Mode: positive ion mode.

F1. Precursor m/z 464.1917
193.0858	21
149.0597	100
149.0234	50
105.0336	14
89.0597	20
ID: Ion C23H30NO9+, likely [M+NH4]+ of C23H26O9; structure open. Class: Benzene and substituted derivatives. Confidence 0.99. RT 4.9 min.
Peak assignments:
- m/z 89.0597 C4H9O2+
- m/z 105.0336 C7H5O+
- m/z 149.0234 C8H5O3+
- m/z 149.0597 C9H9O2+
- m/z 193.0858 C11H13O3+
Chance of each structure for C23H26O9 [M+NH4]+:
- O=C(OCCOCCOC(=O)c1ccccc1C(=O)OCCOCCO)c1ccccc1 (in silico) (23%)
- something else (77%)

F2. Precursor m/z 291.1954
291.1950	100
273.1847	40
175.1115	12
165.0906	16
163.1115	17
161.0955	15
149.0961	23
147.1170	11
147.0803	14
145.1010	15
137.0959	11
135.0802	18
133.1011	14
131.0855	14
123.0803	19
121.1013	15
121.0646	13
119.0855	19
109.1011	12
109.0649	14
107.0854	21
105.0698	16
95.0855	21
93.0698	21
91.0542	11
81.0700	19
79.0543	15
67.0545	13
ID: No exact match. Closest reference: FA 18:4;O ([M+H-H2O]+ 275.2006), shifted by +15.9949 (+O). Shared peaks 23, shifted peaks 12. Ion formula C18H27O3+. Probably an extra oxygen (hydroxylated or oxidized form); the site is not known. The link is tentative. RT 5.0 min.
Peak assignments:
- m/z 67.0545 C5H7+
- m/z 79.0543 C6H7+
- m/z 81.0700 C6H9+
- m/z 91.0542 C7H7+
- m/z 93.0698 C7H9+ (loss of C11H18O3)
- m/z 95.0855 C7H11+ (loss of C11H16O3)
- m/z 105.0698 C8H9+ (loss of C10H18O3)
- m/z 107.0854 C8H11+ (loss of C10H16O3)
- m/z 109.0649 C7H9O+ (loss of C11H18O2)
- m/z 109.1011 C8H13+ (loss of C10H14O3)
- m/z 119.0855 C9H11+ (loss of C9H16O3)
- m/z 121.0646 C8H9O+ (loss of C10H18O2)
- m/z 121.1013 C9H13+ (loss of C9H14O3)
- m/z 123.0803 C8H11O+ (loss of C10H16O2)
- m/z 131.0855 C10H11+ (loss of C8H16O3)
- m/z 133.1011 C10H13+ (loss of C8H14O3)
- m/z 135.0802 C9H11O+ (loss of C9H16O2)
- m/z 137.0959 C9H13O+ (loss of C9H14O2)
- m/z 145.1010 C11H13+ (loss of C7H14O3)
- m/z 147.0803 C10H11O+ (loss of C8H16O2)
- m/z 147.1170 C11H15+ (loss of C7H12O3)
- m/z 149.0961 C10H13O+ (loss of C8H14O2)
- m/z 161.0955 C11H13O+ (loss of C7H14O2)
- m/z 163.1115 C11H15O+ (loss of C7H12O2)
- m/z 165.0906 C10H13O2+ (loss of C8H14O)
- m/z 175.1115 C12H15O+ (loss of C6H12O2)
- m/z 273.1847 C18H25O2+ (loss of H2O)
- m/z 291.1950 C18H27O3+ precursor

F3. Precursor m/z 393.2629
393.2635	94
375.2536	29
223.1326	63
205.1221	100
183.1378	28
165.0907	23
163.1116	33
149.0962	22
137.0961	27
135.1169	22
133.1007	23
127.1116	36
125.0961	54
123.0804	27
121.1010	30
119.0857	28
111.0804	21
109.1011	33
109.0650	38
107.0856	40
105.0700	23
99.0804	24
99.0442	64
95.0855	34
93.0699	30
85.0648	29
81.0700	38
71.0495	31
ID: The ion is C23H37O5+. Confidence 0.98. RT 5.1 min.
Peak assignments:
- m/z 71.0495 C4H7O+
- m/z 81.0700 C6H9+
- m/z 85.0648 C5H9O+
- m/z 93.0699 C7H9+
- m/z 95.0855 C7H11+
- m/z 99.0442 C5H7O2+
- m/z 99.0804 C6H11O+
- m/z 105.0700 C8H9+
- m/z 107.0856 C8H11+
- m/z 109.0650 C7H9O+
- m/z 109.1011 C8H13+
- m/z 111.0804 C7H11O+
- m/z 119.0857 C9H11+
- m/z 121.1010 C9H13+
- m/z 123.0804 C8H11O+
- m/z 125.0961 C8H13O+
- m/z 127.1116 C8H15O+
- m/z 133.1007 C10H13+
- m/z 135.1169 C10H15+
- m/z 137.0961 C9H13O+
- m/z 149.0962 C10H13O+
- m/z 163.1116 C11H15O+
- m/z 165.0907 C10H13O2+
- m/z 183.1378 C11H19O2+
- m/z 205.1221 C13H17O2+ (loss of C10H20O3)
- m/z 223.1326 C13H19O3+ (loss of C10H18O2)
- m/z 375.2536 C23H35O4+ (loss of H2O)
- m/z 393.2635 C23H37O5+ precursor

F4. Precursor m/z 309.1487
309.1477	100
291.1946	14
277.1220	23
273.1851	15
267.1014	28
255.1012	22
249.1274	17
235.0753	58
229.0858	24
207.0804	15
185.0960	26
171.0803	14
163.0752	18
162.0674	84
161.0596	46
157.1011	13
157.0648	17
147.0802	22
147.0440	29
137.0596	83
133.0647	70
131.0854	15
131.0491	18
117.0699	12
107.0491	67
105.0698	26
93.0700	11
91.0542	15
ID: The ion is C20H21O3+. Confidence 0.98. RT 5.1 min.
Peak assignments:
- m/z 91.0542 C7H7+
- m/z 93.0700 C7H9+
- m/z 105.0698 C8H9+
- m/z 107.0491 C7H7O+
- m/z 117.0699 C9H9+ (loss of C11H12O3)
- m/z 131.0491 C9H7O+ (loss of C11H14O2)
- m/z 131.0854 C10H11+ (loss of C10H10O3)
- m/z 133.0647 C9H9O+ (loss of C11H12O2)
- m/z 137.0596 C8H9O2+ (loss of C12H12O)
- m/z 147.0440 C9H7O2+ (loss of C11H14O)
- m/z 147.0802 C10H11O+ (loss of C10H10O2)
- m/z 157.0648 C11H9O+ (loss of C9H12O2)
- m/z 157.1011 C12H13+ (loss of C8H8O3)
- m/z 161.0596 C10H9O2+ (loss of C10H12O)
- m/z 162.0674 C10H10O2+•
- m/z 163.0752 C10H11O2+ (loss of C10H10O)
- m/z 171.0803 C12H11O+ (loss of C8H10O2)
- m/z 185.0960 C13H13O+ (loss of C7H8O2)
- m/z 207.0804 C15H11O+ (loss of C5H10O2)
- m/z 229.0858 C14H13O3+ (loss of C6H8)
- m/z 235.0753 C16H11O2+ (loss of C4H10O)
- m/z 249.1274 C18H17O+ (loss of C2H4O2)
- m/z 255.1012 C16H15O3+ (loss of C4H6)
- m/z 267.1014 C17H15O3+ (loss of C3H6)
- m/z 277.1220 C19H17O2+ (loss of CH4O)
- m/z 309.1477 C20H21O3+ precursor

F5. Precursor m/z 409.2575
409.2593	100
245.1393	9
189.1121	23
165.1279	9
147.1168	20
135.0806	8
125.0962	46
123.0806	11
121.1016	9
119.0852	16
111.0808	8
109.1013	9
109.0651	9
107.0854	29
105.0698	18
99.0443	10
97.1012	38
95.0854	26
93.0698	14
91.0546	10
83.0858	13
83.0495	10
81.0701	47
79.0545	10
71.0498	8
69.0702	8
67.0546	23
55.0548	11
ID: Level 4: C23H37O6+. RT 5.1 min.
Peak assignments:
- m/z 55.0548 C4H7+
- m/z 67.0546 C5H7+
- m/z 69.0702 C5H9+
- m/z 71.0498 C4H7O+
- m/z 79.0545 C6H7+
- m/z 81.0701 C6H9+
- m/z 83.0495 C5H7O+
- m/z 83.0858 C6H11+
- m/z 91.0546 C7H7+
- m/z 93.0698 C7H9+
- m/z 95.0854 C7H11+
- m/z 97.1012 C7H13+
- m/z 99.0443 C5H7O2+
- m/z 105.0698 C8H9+
- m/z 107.0854 C8H11+
- m/z 109.0651 C7H9O+
- m/z 109.1013 C8H13+
- m/z 111.0808 C7H11O+
- m/z 119.0852 C9H11+
- m/z 121.1016 C9H13+
- m/z 123.0806 C8H11O+
- m/z 125.0962 C8H13O+
- m/z 135.0806 C9H11O+
- m/z 147.1168 C11H15+
- m/z 165.1279 C11H17O+
- m/z 189.1121 C9H17O4+
- m/z 409.2593 C23H37O6+ precursor

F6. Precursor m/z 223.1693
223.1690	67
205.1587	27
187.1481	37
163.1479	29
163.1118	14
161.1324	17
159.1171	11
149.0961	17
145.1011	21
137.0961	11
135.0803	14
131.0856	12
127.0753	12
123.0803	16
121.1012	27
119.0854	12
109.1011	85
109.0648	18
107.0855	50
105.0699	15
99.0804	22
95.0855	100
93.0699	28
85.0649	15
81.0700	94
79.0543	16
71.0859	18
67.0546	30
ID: The ion is C14H23O2+. Confidence 1.00. RT 5.1 min.
Peak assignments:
- m/z 67.0546 C5H7+ (loss of C9H16O2)
- m/z 71.0859 C5H11+ (loss of C9H12O2)
- m/z 79.0543 C6H7+ (loss of C8H16O2)
- m/z 81.0700 C6H9+ (loss of C8H14O2)
- m/z 85.0649 C5H9O+ (loss of C9H14O)
- m/z 93.0699 C7H9+ (loss of C7H14O2)
- m/z 95.0855 C7H11+ (loss of C7H12O2)
- m/z 99.0804 C6H11O+ (loss of C8H12O)
- m/z 105.0699 C8H9+ (loss of C6H14O2)
- m/z 107.0855 C8H11+ (loss of C6H12O2)
- m/z 109.0648 C7H9O+ (loss of C7H14O)
- m/z 109.1011 C8H13+ (loss of C6H10O2)
- m/z 119.0854 C9H11+ (loss of C5H12O2)
- m/z 121.1012 C9H13+ (loss of C5H10O2)
- m/z 123.0803 C8H11O+ (loss of C6H12O)
- m/z 127.0753 C7H11O2+ (loss of C7H12)
- m/z 135.0803 C9H11O+ (loss of C5H12O)
- m/z 137.0961 C9H13O+ (loss of C5H10O)
- m/z 145.1011 C11H13+ (loss of C3H10O2)
- m/z 149.0961 C10H13O+ (loss of C4H10O)
- m/z 159.1171 C12H15+ (loss of C2H8O2)
- m/z 161.1324 C12H17+ (loss of C2H6O2)
- m/z 163.1118 C11H15O+ (loss of C3H8O)
- m/z 163.1479 C12H19+ (loss of C2H4O2)
- m/z 187.1481 C14H19+ (loss of 2 H2O)
- m/z 205.1587 C14H21O+ (loss of H2O)
- m/z 223.1690 C14H23O2+ precursor

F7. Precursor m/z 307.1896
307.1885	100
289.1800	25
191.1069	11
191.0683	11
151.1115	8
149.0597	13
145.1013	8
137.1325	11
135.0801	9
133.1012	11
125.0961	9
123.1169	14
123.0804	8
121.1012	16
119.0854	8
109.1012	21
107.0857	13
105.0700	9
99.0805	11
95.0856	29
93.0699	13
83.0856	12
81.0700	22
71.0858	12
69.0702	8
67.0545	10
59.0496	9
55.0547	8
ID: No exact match. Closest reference: FA 18:3;O2 ([M+H-H2O]+ 293.2111), shifted by +13.9793 (+O -H2). 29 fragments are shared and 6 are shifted. Ion formula C18H27O4+. Likely change: CH2 oxidized to a carbonyl. The formula is firmer than the structure. RT 5.2 min.
Peak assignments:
- m/z 55.0547 C4H7+
- m/z 67.0545 C5H7+
- m/z 69.0702 C5H9+
- m/z 81.0700 C6H9+
- m/z 83.0856 C6H11+
- m/z 93.0699 C7H9+
- m/z 95.0856 C7H11+
- m/z 105.0700 C8H9+
- m/z 107.0857 C8H11+
- m/z 109.1012 C8H13+ (loss of C10H14O4)
- m/z 119.0854 C9H11+ (loss of C9H16O4)
- m/z 121.1012 C9H13+ (loss of C9H14O4)
- m/z 123.0804 C8H11O+ (loss of C10H16O3)
- m/z 123.1169 C9H15+ (loss of C9H12O4)
- m/z 125.0961 C8H13O+ (loss of C10H14O3)
- m/z 133.1012 C10H13+ (loss of C8H14O4)
- m/z 135.0801 C9H11O+ (loss of C9H16O3)
- m/z 145.1013 C11H13+ (loss of C7H14O4)
- m/z 149.0597 C9H9O2+ (loss of C9H18O2)
- m/z 151.1115 C10H15O+ (loss of C8H12O3)
- m/z 191.1069 C12H15O2+ (loss of C6H12O2)
- m/z 289.1800 C18H25O3+ (loss of H2O)
- m/z 307.1885 C18H27O4+ precursor

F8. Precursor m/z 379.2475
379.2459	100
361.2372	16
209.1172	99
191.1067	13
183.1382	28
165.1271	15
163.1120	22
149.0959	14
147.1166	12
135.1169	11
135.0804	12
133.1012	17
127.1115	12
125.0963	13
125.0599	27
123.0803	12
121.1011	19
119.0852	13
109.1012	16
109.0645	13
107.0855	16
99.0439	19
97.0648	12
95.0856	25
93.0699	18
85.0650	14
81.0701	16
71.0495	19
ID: The ion is C22H35O5+. Confidence 1.00. RT 5.2 min.
Peak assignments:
- m/z 71.0495 C4H7O+
- m/z 81.0701 C6H9+
- m/z 85.0650 C5H9O+
- m/z 93.0699 C7H9+
- m/z 95.0856 C7H11+
- m/z 97.0648 C6H9O+
- m/z 99.0439 C5H7O2+
- m/z 107.0855 C8H11+
- m/z 109.0645 C7H9O+
- m/z 109.1012 C8H13+
- m/z 119.0852 C9H11+
- m/z 121.1011 C9H13+
- m/z 123.0803 C8H11O+
- m/z 125.0599 C7H9O2+
- m/z 125.0963 C8H13O+
- m/z 127.1115 C8H15O+
- m/z 133.1012 C10H13+
- m/z 135.0804 C9H11O+
- m/z 135.1169 C10H15+
- m/z 147.1166 C11H15+
- m/z 149.0959 C10H13O+
- m/z 163.1120 C11H15O+
- m/z 165.1271 C11H17O+
- m/z 183.1382 C11H19O2+ (loss of C11H16O3)
- m/z 191.1067 C12H15O2+ (loss of C10H20O3)
- m/z 209.1172 C12H17O3+ (loss of C10H18O2)
- m/z 361.2372 C22H33O4+ (loss of H2O)
- m/z 379.2459 C22H35O5+ precursor

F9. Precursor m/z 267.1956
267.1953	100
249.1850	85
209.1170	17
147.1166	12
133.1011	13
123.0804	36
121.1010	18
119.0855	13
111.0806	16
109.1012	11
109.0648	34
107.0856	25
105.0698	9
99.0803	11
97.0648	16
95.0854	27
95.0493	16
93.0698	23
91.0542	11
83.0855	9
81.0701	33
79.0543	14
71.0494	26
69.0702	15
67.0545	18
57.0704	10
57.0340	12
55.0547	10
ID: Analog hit: FA 18:2;O3 | [M+H-2H2O]+ | delta -26.0157 | -C2H2. 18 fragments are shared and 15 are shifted. That gives C16H27O3+. The link is tentative. RT 5.2 min.
Peak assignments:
- m/z 55.0547 C4H7+
- m/z 57.0704 C4H9+
- m/z 67.0545 C5H7+
- m/z 69.0702 C5H9+ (loss of C11H18O3)
- m/z 71.0494 C4H7O+ (loss of C12H20O2)
- m/z 79.0543 C6H7+ (loss of C10H20O3)
- m/z 81.0701 C6H9+ (loss of C10H18O3)
- m/z 83.0855 C6H11+ (loss of C10H16O3)
- m/z 91.0542 C7H7+ (loss of C9H20O3)
- m/z 93.0698 C7H9+ (loss of C9H18O3)
- m/z 95.0493 C6H7O+ (loss of C10H20O2)
- m/z 95.0854 C7H11+ (loss of C9H16O3)
- m/z 97.0648 C6H9O+ (loss of C10H18O2)
- m/z 99.0803 C6H11O+ (loss of C10H16O2)
- m/z 105.0698 C8H9+ (loss of C8H18O3)
- m/z 107.0856 C8H11+ (loss of C8H16O3)
- m/z 109.0648 C7H9O+ (loss of C9H18O2)
- m/z 109.1012 C8H13+ (loss of C8H14O3)
- m/z 111.0806 C7H11O+ (loss of C9H16O2)
- m/z 119.0855 C9H11+ (loss of C7H16O3)
- m/z 121.1010 C9H13+ (loss of C7H14O3)
- m/z 123.0804 C8H11O+ (loss of C8H16O2)
- m/z 133.1011 C10H13+ (loss of C6H14O3)
- m/z 147.1166 C11H15+ (loss of C5H12O3)
- m/z 249.1850 C16H25O2+ (loss of H2O)
- m/z 267.1953 C16H27O3+ precursor

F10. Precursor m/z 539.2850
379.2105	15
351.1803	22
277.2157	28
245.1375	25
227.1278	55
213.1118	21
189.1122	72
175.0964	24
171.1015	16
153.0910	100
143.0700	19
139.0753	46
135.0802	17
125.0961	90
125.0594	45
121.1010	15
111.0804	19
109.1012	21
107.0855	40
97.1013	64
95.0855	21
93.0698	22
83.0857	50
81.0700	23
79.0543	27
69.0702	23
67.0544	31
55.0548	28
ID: The ion is C28H43O10+. Confidence 0.93. RT 5.2 min.
Peak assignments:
- m/z 55.0548 C4H7+
- m/z 67.0544 C5H7+
- m/z 69.0702 C5H9+
- m/z 79.0543 C6H7+
- m/z 81.0700 C6H9+
- m/z 83.0857 C6H11+
- m/z 93.0698 C7H9+
- m/z 95.0855 C7H11+
- m/z 97.1013 C7H13+
- m/z 107.0855 C8H11+
- m/z 109.1012 C8H13+
- m/z 111.0804 C7H11O+
- m/z 121.1010 C9H13+
- m/z 125.0594 C7H9O2+
- m/z 125.0961 C8H13O+
- m/z 135.0802 C9H11O+
- m/z 139.0753 C8H11O2+
- m/z 143.0700 C7H11O3+
- m/z 153.0910 C9H13O2+
- m/z 171.1015 C9H15O3+
- m/z 175.0964 C8H15O4+
- m/z 189.1122 C9H17O4+
- m/z 213.1118 C11H17O4+
- m/z 227.1278 C12H19O4+
- m/z 245.1375 C12H21O5+
- m/z 277.2157 C18H29O2+
- m/z 351.1803 C19H27O6+ (loss of C9H16O4)
- m/z 379.2105 C21H31O6+ (loss of C7H12O4)

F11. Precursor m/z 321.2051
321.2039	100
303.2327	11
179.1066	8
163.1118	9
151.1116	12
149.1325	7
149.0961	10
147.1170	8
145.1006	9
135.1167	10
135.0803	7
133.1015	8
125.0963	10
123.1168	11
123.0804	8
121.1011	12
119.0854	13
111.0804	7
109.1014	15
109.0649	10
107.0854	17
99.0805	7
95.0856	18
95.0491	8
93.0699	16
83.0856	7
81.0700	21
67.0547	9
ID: Unassigned. RT 5.3 min.

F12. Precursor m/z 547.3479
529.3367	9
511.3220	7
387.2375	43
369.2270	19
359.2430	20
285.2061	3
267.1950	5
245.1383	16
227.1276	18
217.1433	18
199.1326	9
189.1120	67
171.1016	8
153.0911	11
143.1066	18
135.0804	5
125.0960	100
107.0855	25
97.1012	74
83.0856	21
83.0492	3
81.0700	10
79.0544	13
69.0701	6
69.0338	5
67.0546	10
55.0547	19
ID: Ion C28H51O10+, likely [M+H]+ of C28H50O10; structure open. Confidence 0.83. RT 5.4 min.
Peak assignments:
- m/z 55.0547 C4H7+
- m/z 67.0546 C5H7+
- m/z 69.0338 C4H5O+
- m/z 69.0701 C5H9+
- m/z 79.0544 C6H7+
- m/z 81.0700 C6H9+
- m/z 83.0856 C6H11+
- m/z 97.1012 C7H13+
- m/z 107.0855 C8H11+
- m/z 125.0960 C8H13O+
- m/z 135.0804 C9H11O+
- m/z 143.1066 C8H15O2+
- m/z 153.0911 C9H13O2+
- m/z 171.1016 C9H15O3+
- m/z 189.1120 C9H17O4+
- m/z 199.1326 C11H19O3+
- m/z 217.1433 C11H21O4+
- m/z 227.1276 C12H19O4+
- m/z 245.1383 C12H21O5+
- m/z 267.1950 C16H27O3+
- m/z 359.2430 C19H35O6+ (loss of C9H16O4)
- m/z 369.2270 C20H33O6+ (loss of C8H18O4)
- m/z 387.2375 C20H35O7+ (loss of C8H16O3)
- m/z 529.3367 C28H49O9+ (loss of H2O)

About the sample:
Source given for the study: environmental samples
Mass spectrometer: Q Exactive
Study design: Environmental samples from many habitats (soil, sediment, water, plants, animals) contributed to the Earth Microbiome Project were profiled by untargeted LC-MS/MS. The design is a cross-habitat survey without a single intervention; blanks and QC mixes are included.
Method: C18 reversed-phase, positive mode, Q Exactive DDA
Data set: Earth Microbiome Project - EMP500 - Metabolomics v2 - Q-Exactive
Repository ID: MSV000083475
